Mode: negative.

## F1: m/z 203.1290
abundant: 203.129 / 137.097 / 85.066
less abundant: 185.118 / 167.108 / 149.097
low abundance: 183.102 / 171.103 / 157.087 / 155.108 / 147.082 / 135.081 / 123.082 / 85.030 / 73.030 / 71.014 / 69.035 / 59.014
Ion C10H19O4-, likely [M-H]- of C10H20O4; structure open. Class: Prenol lipids. Confidence 0.99. Collision energy 27.5.
Assigned peaks: 203.129 precursor; 185.118 C10H17O3-; 171.103 C9H15O3-; 167.108 C10H15O2-; 157.087 C8H13O3-; 155.108 C9H15O2-; 149.097 C10H13O-; 137.097 C9H13O-; 135.081 C9H11O-; 123.082 C8H11O-; 85.066 C5H9O-; 85.030 C4H5O2-; 73.030 C3H5O2-; 71.014 C3H3O2-; 69.035 C4H5O-; 59.014 C2H3O2-
Ranked candidates for C10H20O4 [M-H]-: 21% (1r,2s,3r,4r,6s)p-menthane-1,2,3,6-tetrol, CC(C)C1CC(O)C(C)(O)C(O)C1O; 11% 4-(hydroxymethyl)-6-propan-2-ylcyclohexane-1,2,3-triol, CC(C)C1CC(CO)C(O)C(O)C1O; 6% CC(C)C1(O)CCC(O)(CO)C(O)C1 (in silico); 3% CC(C)C1CCC(O)(CO)C(O)C1O (in silico); 59% something else

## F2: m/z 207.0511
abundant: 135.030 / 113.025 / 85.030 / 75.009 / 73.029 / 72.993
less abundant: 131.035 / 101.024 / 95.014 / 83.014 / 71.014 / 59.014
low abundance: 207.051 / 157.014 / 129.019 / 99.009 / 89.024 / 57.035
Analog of 2,3,4,5-tetrahydroxy-6-oxohexanoic acid (O=CC(O)C(O)C(O)C(O)C(=O)O); mass difference +14.0157, +CH2. Formula C7H12O7, [M-H]-. Treat the relationship as a lead only. Collision energy 27.5.
Assigned peaks: 207.051 precursor; 157.014 C6H5O5-; 131.035 C5H7O4-; 129.019 C5H5O4-; 113.025 C5H5O3-; 101.024 C4H5O3-; 99.009 C4H3O3-; 95.014 C5H3O2-; 89.024 C3H5O3-; 85.030 C4H5O2-; 83.014 C4H3O2-; 75.009 C2H3O3-; 73.029 C3H5O2-; 72.993 C2HO3-; 71.014 C3H3O2-; 59.014 C2H3O2-; 57.035 C3H5O-

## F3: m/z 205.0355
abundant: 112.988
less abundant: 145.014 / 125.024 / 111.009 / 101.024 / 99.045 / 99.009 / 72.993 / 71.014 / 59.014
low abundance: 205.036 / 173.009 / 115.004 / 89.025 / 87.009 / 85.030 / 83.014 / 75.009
The ion is C7H9O7-. Confidence 1.00. Collision energy 27.5.
Assigned peaks: 205.036 precursor; 173.009 C6H5O6-; 145.014 C5H5O5-; 125.024 C6H5O3-; 115.004 C4H3O4-; 112.988 C4HO4-; 111.009 C5H3O3-; 101.024 C4H5O3-; 99.045 C5H7O2-; 99.009 C4H3O3-; 89.025 C3H5O3-; 87.009 C3H3O3-; 85.030 C4H5O2-; 83.014 C4H3O2-; 75.009 C2H3O3-; 72.993 C2HO3-; 71.014 C3H3O2-; 59.014 C2H3O2-

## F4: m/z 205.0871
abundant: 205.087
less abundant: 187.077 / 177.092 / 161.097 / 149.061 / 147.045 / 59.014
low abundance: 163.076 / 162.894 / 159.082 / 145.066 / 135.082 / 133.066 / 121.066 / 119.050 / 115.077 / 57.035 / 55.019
The ion is C12H13O3-. Confidence 0.99. Collision energy 27.5.
Assigned peaks: 205.087 precursor; 187.077 C12H11O2-; 177.092 C11H13O2-; 163.076 C10H11O2-; 161.097 C11H13O-; 159.082 C11H11O-; 149.061 C9H9O2-; 147.045 C9H7O2-; 145.066 C10H9O-; 135.082 C9H11O-; 133.066 C9H9O-; 121.066 C8H9O-; 119.050 C8H7O-; 59.014 C2H3O2-; 57.035 C3H5O-; 55.019 C3H3O-

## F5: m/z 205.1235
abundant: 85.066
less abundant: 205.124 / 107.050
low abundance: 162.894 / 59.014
The ion is C13H17O2-. Confidence 1.00. Collision energy 27.5.
Assigned peaks: 205.124 precursor; 107.050 C7H7O-; 85.066 C5H9O-

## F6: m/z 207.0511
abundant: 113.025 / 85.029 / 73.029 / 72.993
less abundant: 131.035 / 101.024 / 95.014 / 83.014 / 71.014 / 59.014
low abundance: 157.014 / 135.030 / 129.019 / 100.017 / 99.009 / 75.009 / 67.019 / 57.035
Level 3: related to the [M-H]- ion of 2,3,4,5-tetrahydroxy-6-oxohexanoic acid, O=CC(O)C(O)C(O)C(O)C(=O)O, with +CH2 (+14.0157 Da). That gives C7H12O7 ([M-H]-). Suggests one more CH2 (methylated form or homolog). Treat the relationship as a lead only. Collision energy 27.5.
Assigned peaks: 157.014 C6H5O5-; 131.035 C5H7O4-; 129.019 C5H5O4-; 113.025 C5H5O3-; 101.024 C4H5O3-; 99.009 C4H3O3-; 95.014 C5H3O2-; 85.029 C4H5O2-; 83.014 C4H3O2-; 75.009 C2H3O3-; 73.029 C3H5O2-; 72.993 C2HO3-; 71.014 C3H3O2-; 59.014 C2H3O2-; 57.035 C3H5O-

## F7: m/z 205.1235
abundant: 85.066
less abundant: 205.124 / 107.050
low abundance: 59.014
The ion is C13H17O2-. Confidence 1.00. Collision energy 27.5.
Assigned peaks: 205.124 precursor; 107.050 C7H7O-; 85.066 C5H9O-

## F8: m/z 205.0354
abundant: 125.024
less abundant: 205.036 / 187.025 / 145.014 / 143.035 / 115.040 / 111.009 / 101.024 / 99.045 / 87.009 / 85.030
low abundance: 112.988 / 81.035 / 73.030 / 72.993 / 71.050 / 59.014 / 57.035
The ion is C7H9O7-. Confidence 1.00. Collision energy 27.5.
Assigned peaks: 205.036 precursor; 187.025 C7H7O6-; 145.014 C5H5O5-; 143.035 C6H7O4-; 125.024 C6H5O3-; 115.040 C5H7O3-; 112.988 C4HO4-; 111.009 C5H3O3-; 101.024 C4H5O3-; 99.045 C5H7O2-; 87.009 C3H3O3-; 85.030 C4H5O2-; 81.035 C5H5O-; 73.030 C3H5O2-; 72.993 C2HO3-; 71.050 C4H7O-; 59.014 C2H3O2-; 57.035 C3H5O-

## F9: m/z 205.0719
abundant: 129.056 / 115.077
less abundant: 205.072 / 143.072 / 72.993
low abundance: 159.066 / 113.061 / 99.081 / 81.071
Ion C8H13O6-, likely [M-H]- of C8H14O6; structure open. Confidence 0.99. Collision energy 27.5.
Assigned peaks: 205.072 precursor; 143.072 C7H11O3-; 129.056 C6H9O3-; 115.077 C6H11O2-; 113.061 C6H9O2-; 99.081 C6H11O-; 81.071 C6H9-; 72.993 C2HO3-

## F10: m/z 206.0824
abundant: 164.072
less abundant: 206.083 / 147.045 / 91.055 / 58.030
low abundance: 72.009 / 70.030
Putatively N-acetylphenylalanine (C11H13NO3, [M-H]-): CC(=O)NC(Cc1ccccc1)C(=O)O. Belongs to Organic acids and derivatives > Carboxylic acids and derivatives. Collision energy 27.5.
Assigned peaks: 206.083 precursor; 164.072 C9H10NO2-; 147.045 C9H7O2-; 91.055 C7H7-; 72.009 C2H2NO2-; 70.030 C3H4NO-; 58.030 C2H4NO-

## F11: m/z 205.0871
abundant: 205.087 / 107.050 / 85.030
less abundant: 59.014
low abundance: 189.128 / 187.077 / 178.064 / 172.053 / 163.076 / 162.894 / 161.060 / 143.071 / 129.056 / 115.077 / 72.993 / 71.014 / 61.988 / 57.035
The ion is C12H13O3-. Confidence 0.99. Collision energy 27.5.
Assigned peaks: 205.087 precursor; 187.077 C12H11O2-; 107.050 C7H7O-; 85.030 C4H5O2-; 72.993 C2HO3-; 71.014 C3H3O2-; 59.014 C2H3O2-; 57.035 C3H5O-

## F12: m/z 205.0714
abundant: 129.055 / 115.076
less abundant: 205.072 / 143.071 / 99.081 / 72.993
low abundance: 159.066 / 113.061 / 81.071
Ion C8H13O6-, likely [M-H]- of C8H14O6; structure open. Confidence 0.99. Collision energy 27.5.
Assigned peaks: 205.072 precursor; 143.071 C7H11O3-; 129.055 C6H9O3-; 115.076 C6H11O2-; 113.061 C6H9O2-; 99.081 C6H11O-; 81.071 C6H9-; 72.993 C2HO3-

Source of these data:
Study organism: Illicium henryi
Instrument: Q Exactive
Dataset: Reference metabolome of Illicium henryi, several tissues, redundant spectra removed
